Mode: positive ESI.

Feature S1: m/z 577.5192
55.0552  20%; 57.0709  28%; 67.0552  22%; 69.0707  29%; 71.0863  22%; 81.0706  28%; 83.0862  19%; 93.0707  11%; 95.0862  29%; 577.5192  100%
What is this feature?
The ion is best explained as C37H69O4+. tR 5.8 min.
Peak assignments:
- 55.0552 C4H7+
- 57.0709 C4H9+
- 67.0552 C5H7+
- 69.0707 C5H9+
- 71.0863 C5H11+
- 81.0706 C6H9+
- 83.0862 C6H11+
- 93.0707 C7H9+
- 95.0862 C7H11+
- 577.5192 C37H69O4+ (precursor)

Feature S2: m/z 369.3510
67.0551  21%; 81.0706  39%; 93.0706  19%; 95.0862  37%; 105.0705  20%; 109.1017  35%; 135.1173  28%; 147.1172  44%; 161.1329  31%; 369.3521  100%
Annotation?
Ion formula C27H45+; adduct and structure open. Confidence 1.00. tR 5.9 min.
Peak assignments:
- 67.0551 C5H7+
- 81.0706 C6H9+
- 93.0706 C7H9+
- 95.0862 C7H11+
- 105.0705 C8H9+
- 109.1017 C8H13+
- 135.1173 C10H15+
- 147.1172 C11H15+
- 161.1329 C12H17+
- 369.3521 C27H45+ (precursor)

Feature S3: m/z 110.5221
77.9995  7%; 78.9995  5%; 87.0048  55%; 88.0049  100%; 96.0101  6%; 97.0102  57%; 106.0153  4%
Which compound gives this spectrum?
No confident match or formula. tR 5.9 min.

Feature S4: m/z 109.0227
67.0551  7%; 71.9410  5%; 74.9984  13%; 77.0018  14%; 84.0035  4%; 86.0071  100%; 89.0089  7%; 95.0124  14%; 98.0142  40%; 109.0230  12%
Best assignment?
Unknown. tR 5.9 min.

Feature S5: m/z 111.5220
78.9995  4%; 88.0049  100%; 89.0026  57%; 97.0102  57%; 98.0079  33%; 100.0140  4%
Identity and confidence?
Unknown. tR 5.9 min.

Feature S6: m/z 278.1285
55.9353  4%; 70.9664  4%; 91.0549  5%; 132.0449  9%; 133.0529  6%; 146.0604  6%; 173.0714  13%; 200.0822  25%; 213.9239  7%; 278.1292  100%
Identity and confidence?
Coelenteramine, Nc1ncc(-c2ccc(O)cc2)nc1Cc1ccccc1; C17H15N3O, [M+H]+. No standard was run. Confidence 0.93. tR 5.9 min.
Possible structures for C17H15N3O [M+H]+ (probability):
- 93% Coelenteramine, Nc1ncc(-c2ccc(O)cc2)nc1Cc1ccccc1
- 7% something else
Peak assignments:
- 91.0549 C7H7+ benzyl/tropylium
- 132.0449 C8H6NO+ (C9H10N2 lost)
- 133.0529 C8H7NO+•
- 146.0604 C9H8NO+ (C8H8N2 lost)
- 173.0714 C10H9N2O+ (C7H7N lost)
- 200.0822 C11H10N3O+ (C6H6 lost)
- 278.1292 C17H16N3O+ (precursor)

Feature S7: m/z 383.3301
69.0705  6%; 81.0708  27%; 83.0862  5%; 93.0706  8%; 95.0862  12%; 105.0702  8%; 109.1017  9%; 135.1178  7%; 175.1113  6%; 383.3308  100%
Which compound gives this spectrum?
Ion formula C27H43O+; adduct and structure open. Class: Steroids and steroid derivatives. Confidence 1.00. tR 6.0 min.
Possible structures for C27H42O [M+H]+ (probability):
- 15% CC(C)CCCC(C)C1CCC2C3CCC4=CC(=O)C=CC4(C)C3CCC12C
- 11% 3,5-cholestadien-7-one, CC(C)CCCC(C)C1CCC2C3C(=O)C=C4C=CCCC4(C)C3CCC12C
- 74% something else
Peak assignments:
- 69.0705 C5H9+
- 81.0708 C6H9+
- 83.0862 C6H11+
- 93.0706 C7H9+
- 95.0862 C7H11+
- 105.0702 C8H9+
- 109.1017 C8H13+
- 135.1178 C10H15+
- 383.3308 C27H43O+ (precursor)

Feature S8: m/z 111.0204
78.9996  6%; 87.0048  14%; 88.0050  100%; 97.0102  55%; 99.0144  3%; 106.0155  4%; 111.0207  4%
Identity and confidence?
Not annotated. tR 6.0 min.

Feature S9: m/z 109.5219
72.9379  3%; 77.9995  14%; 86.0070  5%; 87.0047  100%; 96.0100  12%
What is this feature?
No confident match or formula. tR 6.0 min.

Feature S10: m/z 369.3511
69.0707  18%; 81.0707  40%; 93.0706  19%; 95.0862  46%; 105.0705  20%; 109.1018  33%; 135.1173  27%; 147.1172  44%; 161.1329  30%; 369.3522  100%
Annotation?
Ion formula C27H45+; adduct and structure open. Confidence 1.00. tR 6.0 min.
Peak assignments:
- 69.0707 C5H9+
- 81.0707 C6H9+
- 93.0706 C7H9+
- 95.0862 C7H11+
- 105.0705 C8H9+
- 109.1018 C8H13+
- 135.1173 C10H15+
- 147.1172 C11H15+
- 161.1329 C12H17+
- 369.3522 C27H45+ (precursor)

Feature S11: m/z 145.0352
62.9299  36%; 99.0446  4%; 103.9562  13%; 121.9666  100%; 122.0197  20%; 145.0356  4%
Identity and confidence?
Unknown. tR 6.1 min.

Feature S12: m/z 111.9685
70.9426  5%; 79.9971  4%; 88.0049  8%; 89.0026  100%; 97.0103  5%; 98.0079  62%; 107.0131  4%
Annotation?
Unassigned. tR 6.1 min.

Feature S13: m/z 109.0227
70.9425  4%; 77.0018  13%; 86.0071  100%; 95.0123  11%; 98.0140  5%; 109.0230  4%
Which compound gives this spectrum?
Not annotated. tR 6.1 min.

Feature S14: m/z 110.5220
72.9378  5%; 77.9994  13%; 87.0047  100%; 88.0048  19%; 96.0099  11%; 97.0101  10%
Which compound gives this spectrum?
No confident match or formula. tR 6.1 min.

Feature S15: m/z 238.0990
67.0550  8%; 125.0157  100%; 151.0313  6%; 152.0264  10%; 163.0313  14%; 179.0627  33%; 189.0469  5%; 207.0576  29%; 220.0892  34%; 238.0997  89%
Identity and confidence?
Ketamine, C13H16ClNO, [M+H]+, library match (level 2). SMILES CNC1(c2ccccc2Cl)CCCCC1=O No standard was run, so an isomer is possible. tR 6.1 min.
Peak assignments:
- 67.0550 C5H7+ (C8H10ClNO lost)
- 125.0157 C7H6Cl+ chlorobenzyl
- 151.0313 C9H8Cl+ (C4H9NO lost)
- 152.0264 C8H7ClN+ (C5H10O lost)
- 163.0313 C10H8Cl+ (C3H9NO lost)
- 179.0627 C11H12Cl+ (C2H5NO lost)
- 189.0469 C12H10Cl+ (CH7NO lost)
- 207.0576 C12H12ClO+ (CH5N lost)
- 220.0892 C13H15ClN+ (H2O lost)
- 238.0997 C13H17ClNO+ (precursor)

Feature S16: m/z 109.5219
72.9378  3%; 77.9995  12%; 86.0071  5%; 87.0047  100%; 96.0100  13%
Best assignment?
Unknown. tR 6.2 min.

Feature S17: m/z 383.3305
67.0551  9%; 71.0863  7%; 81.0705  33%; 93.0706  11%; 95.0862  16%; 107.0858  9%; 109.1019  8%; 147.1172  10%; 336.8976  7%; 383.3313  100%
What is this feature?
Ion formula C27H43O+; adduct and structure open. Confidence 0.93. tR 6.2 min.
Possible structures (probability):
- 30% alfacalcidol, C=C1C(=CC=C2CCCC3(C)C2CCC3C(C)CCCC(C)C)CC(O)CC1O as [M+H-H2O]+
- 16% 7alpha,25-dihydroxycholesterol, CC(CCCC(C)(C)O)C1CCC2C3C(O)C=C4CC(O)CCC4(C)C3CCC12C as [M+H-2H2O]+
- 10% CC(C)C#CC1OC2CC3C4CCC5CCCCC5(C)C4CCC3(C)C2C1C as [M+H]+
- 44% something else
Peak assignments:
- 67.0551 C5H7+
- 71.0863 C5H11+
- 81.0705 C6H9+
- 93.0706 C7H9+
- 95.0862 C7H11+
- 107.0858 C8H11+
- 109.1019 C8H13+
- 147.1172 C11H15+
- 383.3313 C27H43O+ (precursor)

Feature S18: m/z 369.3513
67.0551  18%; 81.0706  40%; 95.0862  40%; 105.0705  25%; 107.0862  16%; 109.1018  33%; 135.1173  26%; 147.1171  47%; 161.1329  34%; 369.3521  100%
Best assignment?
Ion formula C27H45+; adduct and structure open. Confidence 1.00. tR 6.2 min.
Peak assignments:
- 67.0551 C5H7+
- 81.0706 C6H9+
- 95.0862 C7H11+
- 105.0705 C8H9+
- 107.0862 C8H11+
- 109.1018 C8H13+
- 135.1173 C10H15+
- 147.1171 C11H15+
- 161.1329 C12H17+
- 369.3521 C27H45+ (precursor)

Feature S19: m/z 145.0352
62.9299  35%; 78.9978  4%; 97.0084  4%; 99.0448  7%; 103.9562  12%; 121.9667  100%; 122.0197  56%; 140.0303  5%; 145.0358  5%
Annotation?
Not annotated. tR 6.2 min.

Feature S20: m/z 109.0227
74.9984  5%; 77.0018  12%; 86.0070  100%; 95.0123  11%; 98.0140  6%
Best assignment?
No annotation. tR 6.2 min.

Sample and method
Sample origin: Mus musculus
MS platform: Q Exactive Plus
Material: lung tissue
Extract: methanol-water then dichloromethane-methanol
Treatment: influenza A virus infection
Method: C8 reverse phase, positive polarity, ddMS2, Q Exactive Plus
Health: influenza
Latitude and longitude as deposited: 35.19 N, 97.44 W
Dataset: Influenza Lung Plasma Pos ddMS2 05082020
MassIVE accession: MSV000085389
